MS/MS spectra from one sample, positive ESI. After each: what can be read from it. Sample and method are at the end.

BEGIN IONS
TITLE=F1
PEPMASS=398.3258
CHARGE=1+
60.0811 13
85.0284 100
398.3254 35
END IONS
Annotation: The ion is C23H44NO4+. Confidence 1.00. Elutes at 6.2 min.
Peak assignments: 398.3254 C23H44NO4+ (precursor); 85.0284 C4H5O2+; 60.0811 C3H10N+

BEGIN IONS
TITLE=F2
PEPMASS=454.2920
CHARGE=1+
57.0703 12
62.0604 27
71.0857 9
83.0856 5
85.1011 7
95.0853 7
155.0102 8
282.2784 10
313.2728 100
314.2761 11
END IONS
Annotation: LPE 16:0, C21H44NO7P, [M+H]+; lysophosphatidylethanolamine by its class-specific fragments. Elutes at 6.1 min.
Peak assignments: 313.2728 C19H37O3+; 282.2784 C18H36NO+; 155.0102 C3H8O5P+; 95.0853 C7H11+; 85.1011 C6H13+; 83.0856 C6H11+; 71.0857 C5H11+; 62.0604 C2H8NO+; 57.0703 C4H9+

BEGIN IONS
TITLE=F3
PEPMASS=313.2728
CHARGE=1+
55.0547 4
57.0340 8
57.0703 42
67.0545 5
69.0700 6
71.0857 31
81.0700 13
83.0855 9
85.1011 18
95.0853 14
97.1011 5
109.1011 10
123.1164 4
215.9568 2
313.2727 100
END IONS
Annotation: The ion is C19H37O3+. Likely class: Glycerolipids. Possibly formed in the source. Confidence 1.00. Elutes at 6.1 min.
Peak assignments: 313.2727 C19H37O3+ (precursor); 123.1164 C9H15+; 109.1011 C8H13+; 97.1011 C7H13+; 95.0853 C7H11+; 85.1011 C6H13+; 83.0855 C6H11+; 81.0700 C6H9+; 71.0857 C5H11+; 69.0700 C5H9+; 67.0545 C5H7+; 57.0703 C4H9+; 57.0340 C3H5O+; 55.0547 C4H7+

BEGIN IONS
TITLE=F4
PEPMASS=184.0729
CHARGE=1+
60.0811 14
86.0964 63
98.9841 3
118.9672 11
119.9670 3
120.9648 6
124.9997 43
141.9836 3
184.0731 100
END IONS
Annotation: The ion is C5H15NO4P+. Confidence 1.00. Elutes at 5.9 min.
Peak assignments: 184.0731 C5H15NO4P+ (precursor); 124.9997 C2H6O4P+ (loss of C3H9N); 98.9841 H4O4P+ (loss of C5H11N); 86.0964 C5H12N+ (loss of H3PO4); 60.0811 C3H10N+

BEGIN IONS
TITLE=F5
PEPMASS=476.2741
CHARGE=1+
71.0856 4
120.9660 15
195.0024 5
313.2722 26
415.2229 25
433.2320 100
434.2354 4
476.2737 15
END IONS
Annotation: C21H44NO7P, seen as [M+Na]+: LPE 16:0. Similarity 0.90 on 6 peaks. Elutes at 6.2 min.
Peak assignments: 476.2737 C21H44NNaO7P+ (precursor); 433.2320 C19H39NaO7P+ (loss of C2H5N); 415.2229 C19H37NaO6P+ (loss of C2H7NO); 313.2722 C19H37O3+; 195.0024 C3H9NaO6P+

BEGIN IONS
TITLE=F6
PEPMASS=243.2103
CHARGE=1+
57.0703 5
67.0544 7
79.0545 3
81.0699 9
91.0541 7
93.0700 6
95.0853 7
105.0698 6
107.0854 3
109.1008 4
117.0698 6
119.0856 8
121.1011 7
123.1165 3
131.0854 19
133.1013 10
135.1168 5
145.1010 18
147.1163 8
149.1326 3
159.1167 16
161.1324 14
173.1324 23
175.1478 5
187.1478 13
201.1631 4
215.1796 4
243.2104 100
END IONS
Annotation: The ion is C18H27+. Confidence 1.00. Elutes at 6.1 min.
Peak assignments: 243.2104 C18H27+ (precursor); 215.1796 C16H23+ (loss of C2H4); 201.1631 C15H21+ (loss of C3H6); 187.1478 C14H19+ (loss of C4H8); 175.1478 C13H19+ (loss of C5H8); 173.1324 C13H17+ (loss of C5H10); 161.1324 C12H17+ (loss of C6H10); 159.1167 C12H15+ (loss of C6H12); 149.1326 C11H17+ (loss of C7H10); 147.1163 C11H15+ (loss of C7H12); 145.1010 C11H13+ (loss of C7H14); 135.1168 C10H15+; 133.1013 C10H13+; 131.0854 C10H11+; 123.1165 C9H15+; 121.1011 C9H13+; 119.0856 C9H11+; 117.0698 C9H9+; 109.1008 C8H13+; 107.0854 C8H11+; 105.0698 C8H9+; 95.0853 C7H11+; 93.0700 C7H9+; 91.0541 C7H7+; 81.0699 C6H9+; 79.0545 C6H7+; 67.0544 C5H7+; 57.0703 C4H9+

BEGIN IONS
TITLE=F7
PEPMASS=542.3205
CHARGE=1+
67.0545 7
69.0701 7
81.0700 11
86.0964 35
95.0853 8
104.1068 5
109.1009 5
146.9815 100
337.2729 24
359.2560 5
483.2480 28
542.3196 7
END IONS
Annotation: C26H50NNaO7P+; most likely C26H50NO7P as [M+Na]+. No structure assigned. Confidence 0.97. Elutes at 5.9 min.
Peak assignments: 542.3196 C26H50NNaO7P+ (precursor); 483.2480 C23H41NaO7P+ (loss of C3H9N); 359.2560 C21H36NaO3+; 337.2729 C21H37O3+; 146.9815 C2H5NaO4P+; 109.1009 C8H13+; 104.1068 C5H14NO+; 95.0853 C7H11+; 86.0964 C5H12N+; 81.0700 C6H9+; 69.0701 C5H9+; 67.0545 C5H7+

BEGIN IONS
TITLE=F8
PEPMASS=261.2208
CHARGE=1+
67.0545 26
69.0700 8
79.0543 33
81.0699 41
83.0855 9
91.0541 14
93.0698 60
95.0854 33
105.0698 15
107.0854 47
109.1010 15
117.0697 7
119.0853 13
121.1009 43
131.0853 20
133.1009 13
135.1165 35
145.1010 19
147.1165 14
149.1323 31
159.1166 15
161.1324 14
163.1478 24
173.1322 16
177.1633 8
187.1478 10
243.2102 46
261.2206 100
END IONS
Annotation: The ion is C18H29O+. Confidence 1.00. Elutes at 6.0 min.
Peak assignments: 261.2206 C18H29O+ (precursor); 243.2102 C18H27+ (loss of H2O); 187.1478 C14H19+ (loss of C4H10O); 177.1633 C13H21+ (loss of C5H8O); 173.1322 C13H17+ (loss of C5H12O); 163.1478 C12H19+ (loss of C6H10O); 161.1324 C12H17+; 159.1166 C12H15+; 149.1323 C11H17+; 147.1165 C11H15+; 145.1010 C11H13+; 135.1165 C10H15+; 133.1009 C10H13+; 131.0853 C10H11+; 121.1009 C9H13+; 119.0853 C9H11+; 117.0697 C9H9+; 109.1010 C8H13+; 107.0854 C8H11+; 105.0698 C8H9+; 95.0854 C7H11+; 93.0698 C7H9+; 91.0541 C7H7+; 83.0855 C6H11+; 81.0699 C6H9+; 79.0543 C6H7+; 69.0700 C5H9+; 67.0545 C5H7+

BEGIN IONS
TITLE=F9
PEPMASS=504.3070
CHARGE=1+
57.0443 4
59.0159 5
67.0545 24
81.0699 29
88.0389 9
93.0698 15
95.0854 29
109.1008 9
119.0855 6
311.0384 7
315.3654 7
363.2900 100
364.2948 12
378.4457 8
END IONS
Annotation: lysophosphatidylethanolamine; LPE 20:3; C25H46NO7P; [M+H]+. Elutes at 6.1 min.
Peak assignments: 363.2900 C23H39O3+; 119.0855 C9H11+; 109.1008 C8H13+; 95.0854 C7H11+; 93.0698 C7H9+; 88.0389 C3H6NO2+; 81.0699 C6H9+; 67.0545 C5H7+

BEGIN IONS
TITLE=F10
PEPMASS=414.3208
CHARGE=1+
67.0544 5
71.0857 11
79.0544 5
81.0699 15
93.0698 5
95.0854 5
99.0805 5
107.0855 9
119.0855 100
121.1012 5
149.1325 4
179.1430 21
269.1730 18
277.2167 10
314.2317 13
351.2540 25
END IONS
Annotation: The ion is C23H44NO5+. Confidence 0.96. Elutes at 6.0 min.
Peak assignments: 314.2317 C17H32NO4+; 179.1430 C12H19O+; 149.1325 C11H17+; 121.1012 C9H13+; 119.0855 C9H11+; 107.0855 C8H11+; 99.0805 C6H11O+; 95.0854 C7H11+; 93.0698 C7H9+; 81.0699 C6H9+; 79.0544 C6H7+; 71.0857 C5H11+; 67.0544 C5H7+

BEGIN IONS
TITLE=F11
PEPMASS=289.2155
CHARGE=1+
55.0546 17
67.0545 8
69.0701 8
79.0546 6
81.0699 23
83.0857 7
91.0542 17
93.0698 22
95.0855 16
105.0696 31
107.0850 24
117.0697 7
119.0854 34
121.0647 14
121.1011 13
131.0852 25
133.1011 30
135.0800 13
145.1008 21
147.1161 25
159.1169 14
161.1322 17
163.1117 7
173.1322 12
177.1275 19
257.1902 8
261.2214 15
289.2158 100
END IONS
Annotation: The ion is C19H29O2+. Confidence 1.00. Elutes at 6.1 min.
Peak assignments: 289.2158 C19H29O2+ (precursor); 261.2214 C18H29O+ (loss of CO); 257.1902 C18H25O+ (loss of CH4O); 177.1275 C12H17O+; 173.1322 C13H17+; 163.1117 C11H15O+; 161.1322 C12H17+; 159.1169 C12H15+; 147.1161 C11H15+; 145.1008 C11H13+; 135.0800 C9H11O+; 133.1011 C10H13+; 131.0852 C10H11+; 121.1011 C9H13+; 121.0647 C8H9O+; 119.0854 C9H11+; 117.0697 C9H9+; 107.0850 C8H11+; 105.0696 C8H9+; 95.0855 C7H11+; 93.0698 C7H9+; 91.0542 C7H7+; 83.0857 C6H11+; 81.0699 C6H9+; 79.0546 C6H7+; 69.0701 C5H9+; 67.0545 C5H7+; 55.0546 C4H7+

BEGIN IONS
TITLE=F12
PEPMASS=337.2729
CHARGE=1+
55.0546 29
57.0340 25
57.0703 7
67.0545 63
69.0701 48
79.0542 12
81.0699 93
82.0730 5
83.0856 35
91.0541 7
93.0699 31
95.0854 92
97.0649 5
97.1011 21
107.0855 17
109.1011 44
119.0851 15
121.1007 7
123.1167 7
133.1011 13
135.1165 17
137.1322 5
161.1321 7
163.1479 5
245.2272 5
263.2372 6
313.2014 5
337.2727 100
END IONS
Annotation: The ion is C21H37O3+. Confidence 1.00. Elutes at 6.1 min.
Peak assignments: 337.2727 C21H37O3+ (precursor); 263.2372 C18H31O+ (loss of C3H6O2); 163.1479 C12H19+; 161.1321 C12H17+; 137.1322 C10H17+; 135.1165 C10H15+; 133.1011 C10H13+; 123.1167 C9H15+; 121.1007 C9H13+; 119.0851 C9H11+; 109.1011 C8H13+; 107.0855 C8H11+; 97.1011 C7H13+; 97.0649 C6H9O+; 95.0854 C7H11+; 93.0699 C7H9+; 91.0541 C7H7+; 83.0856 C6H11+; 81.0699 C6H9+; 79.0542 C6H7+; 69.0701 C5H9+; 67.0545 C5H7+; 57.0703 C4H9+; 57.0340 C3H5O+; 55.0546 C4H7+

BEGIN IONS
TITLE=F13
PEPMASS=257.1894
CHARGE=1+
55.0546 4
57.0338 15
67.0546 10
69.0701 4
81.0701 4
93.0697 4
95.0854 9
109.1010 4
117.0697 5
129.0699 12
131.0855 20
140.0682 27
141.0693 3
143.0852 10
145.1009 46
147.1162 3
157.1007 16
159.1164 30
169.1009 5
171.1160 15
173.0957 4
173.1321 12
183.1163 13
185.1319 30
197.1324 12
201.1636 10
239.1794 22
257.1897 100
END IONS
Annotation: The ion is C18H25O+. Confidence 1.00. Elutes at 6.1 min.
Peak assignments: 257.1897 C18H25O+ (precursor); 239.1794 C18H23+ (loss of H2O); 201.1636 C15H21+ (loss of C3H4O); 197.1324 C15H17+ (loss of C3H8O); 185.1319 C14H17+ (loss of C4H8O); 183.1163 C14H15+ (loss of C4H10O); 173.1321 C13H17+ (loss of C5H8O); 173.0957 C12H13O+ (loss of C6H12); 171.1160 C13H15+ (loss of C5H10O); 169.1009 C13H13+ (loss of C5H12O); 159.1164 C12H15+ (loss of C6H10O); 157.1007 C12H13+; 147.1162 C11H15+; 145.1009 C11H13+; 143.0852 C11H11+; 131.0855 C10H11+; 129.0699 C10H9+; 117.0697 C9H9+; 109.1010 C8H13+; 95.0854 C7H11+; 93.0697 C7H9+; 81.0701 C6H9+; 69.0701 C5H9+; 67.0546 C5H7+; 57.0338 C3H5O+; 55.0546 C4H7+

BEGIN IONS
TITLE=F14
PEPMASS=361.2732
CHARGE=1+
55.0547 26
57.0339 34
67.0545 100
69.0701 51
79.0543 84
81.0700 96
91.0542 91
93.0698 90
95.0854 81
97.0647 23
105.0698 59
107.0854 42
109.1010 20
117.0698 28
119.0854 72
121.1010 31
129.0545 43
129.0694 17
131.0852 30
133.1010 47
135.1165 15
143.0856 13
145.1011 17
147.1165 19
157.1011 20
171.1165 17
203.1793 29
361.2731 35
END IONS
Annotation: The ion is C23H37O3+. Confidence 1.00. Elutes at 5.9 min.
Peak assignments: 361.2731 C23H37O3+ (precursor); 203.1793 C15H23+; 171.1165 C13H15+; 157.1011 C12H13+; 147.1165 C11H15+; 145.1011 C11H13+; 143.0856 C11H11+; 135.1165 C10H15+; 133.1010 C10H13+; 131.0852 C10H11+; 129.0694 C10H9+; 129.0545 C6H9O3+; 121.1010 C9H13+; 119.0854 C9H11+; 117.0698 C9H9+; 109.1010 C8H13+; 107.0854 C8H11+; 105.0698 C8H9+; 97.0647 C6H9O+; 95.0854 C7H11+; 93.0698 C7H9+; 91.0542 C7H7+; 81.0700 C6H9+; 79.0543 C6H7+; 69.0701 C5H9+; 67.0545 C5H7+; 57.0339 C3H5O+; 55.0547 C4H7+

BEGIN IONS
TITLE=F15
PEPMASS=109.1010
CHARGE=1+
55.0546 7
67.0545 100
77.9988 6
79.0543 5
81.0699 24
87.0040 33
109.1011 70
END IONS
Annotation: The ion is C8H13+. Confidence 1.00. Elutes at 6.0 min.
Peak assignments: 109.1011 C8H13+ (precursor); 81.0699 C6H9+ (loss of C2H4); 79.0543 C6H7+ (loss of C2H6); 67.0545 C5H7+ (loss of C3H6); 55.0546 C4H7+ (loss of C4H6)

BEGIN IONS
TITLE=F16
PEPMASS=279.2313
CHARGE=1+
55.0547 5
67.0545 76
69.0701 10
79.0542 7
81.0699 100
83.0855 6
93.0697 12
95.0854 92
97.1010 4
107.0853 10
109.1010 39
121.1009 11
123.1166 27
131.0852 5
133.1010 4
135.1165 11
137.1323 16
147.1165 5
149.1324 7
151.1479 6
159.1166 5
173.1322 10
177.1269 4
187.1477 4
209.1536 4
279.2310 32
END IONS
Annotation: The ion is C18H31O2+. Likely class: Fatty Acyls. Confidence 1.00. Elutes at 6.0 min.
Peak assignments: 279.2310 C18H31O2+ (precursor); 209.1536 C13H21O2+ (loss of C5H10); 177.1269 C12H17O+; 151.1479 C11H19+; 149.1324 C11H17+; 147.1165 C11H15+; 137.1323 C10H17+; 135.1165 C10H15+; 133.1010 C10H13+; 131.0852 C10H11+; 123.1166 C9H15+; 121.1009 C9H13+; 109.1010 C8H13+; 107.0853 C8H11+; 97.1010 C7H13+; 95.0854 C7H11+; 93.0697 C7H9+; 83.0855 C6H11+; 81.0699 C6H9+; 79.0542 C6H7+; 69.0701 C5H9+; 67.0545 C5H7+; 55.0547 C4H7+

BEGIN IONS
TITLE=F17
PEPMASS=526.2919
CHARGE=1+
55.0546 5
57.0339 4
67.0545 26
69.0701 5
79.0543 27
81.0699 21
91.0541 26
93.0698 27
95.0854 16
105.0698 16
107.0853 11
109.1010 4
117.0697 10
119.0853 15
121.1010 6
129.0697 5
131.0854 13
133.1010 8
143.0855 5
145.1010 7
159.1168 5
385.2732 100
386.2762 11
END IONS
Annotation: LPE 22:6, C27H44NO7P, [M+H]+; lysophosphatidylethanolamine by its class-specific fragments. Elutes at 5.9 min.
Peak assignments: 385.2732 C25H37O3+; 159.1168 C12H15+; 145.1010 C11H13+; 143.0855 C11H11+; 133.1010 C10H13+; 131.0854 C10H11+; 129.0697 C10H9+; 121.1010 C9H13+; 119.0853 C9H11+; 117.0697 C9H9+; 109.1010 C8H13+; 107.0853 C8H11+; 105.0698 C8H9+; 95.0854 C7H11+; 93.0698 C7H9+; 91.0541 C7H7+; 81.0699 C6H9+; 79.0543 C6H7+; 69.0701 C5H9+; 67.0545 C5H7+; 57.0339 C3H5O+; 55.0546 C4H7+

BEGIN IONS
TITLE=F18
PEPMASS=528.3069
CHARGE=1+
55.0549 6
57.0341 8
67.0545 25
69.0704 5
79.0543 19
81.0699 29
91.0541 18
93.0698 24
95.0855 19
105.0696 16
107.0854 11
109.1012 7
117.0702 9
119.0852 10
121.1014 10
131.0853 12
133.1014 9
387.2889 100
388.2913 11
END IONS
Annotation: [M+H]+ of LPE 22:5, C27H46NO7P (rule-based lipid annotation). Elutes at 6.0 min.
Peak assignments: 387.2889 C25H39O3+; 133.1014 C10H13+; 131.0853 C10H11+; 121.1014 C9H13+; 119.0852 C9H11+; 117.0702 C9H9+; 109.1012 C8H13+; 107.0854 C8H11+; 105.0696 C8H9+; 95.0855 C7H11+; 93.0698 C7H9+; 91.0541 C7H7+; 81.0699 C6H9+; 79.0543 C6H7+; 69.0704 C5H9+; 67.0545 C5H7+; 57.0341 C3H5O+; 55.0549 C4H7+

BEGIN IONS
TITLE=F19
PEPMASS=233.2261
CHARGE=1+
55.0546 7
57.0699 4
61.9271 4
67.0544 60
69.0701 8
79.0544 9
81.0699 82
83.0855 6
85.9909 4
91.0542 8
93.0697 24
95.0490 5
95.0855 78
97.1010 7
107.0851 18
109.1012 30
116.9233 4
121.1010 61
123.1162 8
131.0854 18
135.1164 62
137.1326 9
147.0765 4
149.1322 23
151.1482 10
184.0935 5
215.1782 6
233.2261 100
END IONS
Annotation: The ion is C17H29+. Confidence 1.00. Elutes at 5.8 min.
Peak assignments: 233.2261 C17H29+ (precursor); 151.1482 C11H19+ (loss of C6H10); 149.1322 C11H17+ (loss of C6H12); 137.1326 C10H17+ (loss of C7H12); 135.1164 C10H15+ (loss of C7H14); 123.1162 C9H15+; 121.1010 C9H13+; 109.1012 C8H13+; 107.0851 C8H11+; 97.1010 C7H13+; 95.0855 C7H11+; 93.0697 C7H9+; 91.0542 C7H7+; 83.0855 C6H11+; 81.0699 C6H9+; 79.0544 C6H7+; 69.0701 C5H9+; 67.0544 C5H7+; 57.0699 C4H9+; 55.0546 C4H7+

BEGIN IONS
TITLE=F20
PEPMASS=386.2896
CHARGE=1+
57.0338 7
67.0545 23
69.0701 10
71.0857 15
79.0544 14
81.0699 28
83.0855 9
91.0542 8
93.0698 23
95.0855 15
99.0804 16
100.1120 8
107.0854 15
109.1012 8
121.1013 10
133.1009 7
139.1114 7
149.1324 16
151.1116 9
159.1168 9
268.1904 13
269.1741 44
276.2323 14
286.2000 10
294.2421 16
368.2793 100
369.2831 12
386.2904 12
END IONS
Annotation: C21H40NO5+; most likely C21H39NO5 as [M+H]+. No structure assigned. Confidence 0.83. Elutes at 6.0 min.
Peak assignments: 386.2904 C21H40NO5+ (precursor); 368.2793 C21H38NO4+ (loss of H2O); 294.2421 C18H32NO2+ (loss of C3H8O3); 286.2000 C15H28NO4+; 276.2323 C18H30NO+; 269.1741 C15H25O4+; 268.1904 C15H26NO3+; 159.1168 C12H15+; 151.1116 C10H15O+; 149.1324 C11H17+; 139.1114 C9H15O+; 133.1009 C10H13+; 121.1013 C9H13+; 109.1012 C8H13+; 107.0854 C8H11+; 100.1120 C6H14N+; 99.0804 C6H11O+; 95.0855 C7H11+; 93.0698 C7H9+; 91.0542 C7H7+; 83.0855 C6H11+; 81.0699 C6H9+; 79.0544 C6H7+; 71.0857 C5H11+; 69.0701 C5H9+; 67.0545 C5H7+; 57.0338 C3H5O+

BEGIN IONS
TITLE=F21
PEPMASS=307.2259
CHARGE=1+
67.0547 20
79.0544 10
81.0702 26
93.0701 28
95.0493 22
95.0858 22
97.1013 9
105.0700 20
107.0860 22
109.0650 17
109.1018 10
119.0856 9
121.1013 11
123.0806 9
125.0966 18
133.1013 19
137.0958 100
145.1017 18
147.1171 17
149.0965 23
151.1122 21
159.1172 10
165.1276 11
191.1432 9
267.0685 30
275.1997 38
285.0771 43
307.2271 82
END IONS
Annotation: The ion is C19H31O3+. Confidence 0.99. Elutes at 6.0 min.
Peak assignments: 307.2271 C19H31O3+ (precursor); 275.1997 C18H27O2+ (loss of CH4O); 191.1432 C13H19O+; 165.1276 C11H17O+; 159.1172 C12H15+; 151.1122 C10H15O+; 149.0965 C10H13O+; 147.1171 C11H15+; 145.1017 C11H13+; 137.0958 C9H13O+; 133.1013 C10H13+; 125.0966 C8H13O+; 123.0806 C8H11O+; 121.1013 C9H13+; 119.0856 C9H11+; 109.1018 C8H13+; 109.0650 C7H9O+; 107.0860 C8H11+; 105.0700 C8H9+; 97.1013 C7H13+; 95.0858 C7H11+; 95.0493 C6H7O+; 93.0701 C7H9+; 81.0702 C6H9+; 79.0544 C6H7+; 67.0547 C5H7+

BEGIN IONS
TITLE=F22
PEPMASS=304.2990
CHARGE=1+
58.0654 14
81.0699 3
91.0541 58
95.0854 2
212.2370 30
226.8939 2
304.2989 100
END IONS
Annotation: [M]+ of C21H38N: Benzododecinium, CCCCCCCCCCCC[N+](C)(C)Cc1ccccc1, or an isomer much like it. Confidence 0.94. Elutes at 6.1 min.
Ranked candidates for C21H38N [M]+: Benzododecinium, CCCCCCCCCCCC[N+](C)(C)Cc1ccccc1 94%; something else 6%
Peak assignments: 304.2989 C21H38N+ (precursor); 212.2370 C14H30N+ (loss of C7H8); 95.0854 C7H11+; 91.0541 C7H7+; 81.0699 C6H9+; 58.0654 C3H8N+

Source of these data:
Organism or sample type: Mus musculus
MS platform: Q Exactive
Preparation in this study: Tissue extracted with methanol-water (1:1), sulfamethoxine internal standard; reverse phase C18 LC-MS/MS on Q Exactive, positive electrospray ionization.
This injection: sex: female; extract: methanol-water (1:1); material: ovary; method: C18 reverse phase, positive ESI, Q Exactive
Project: ABX 3D Mouse Plates 17-21
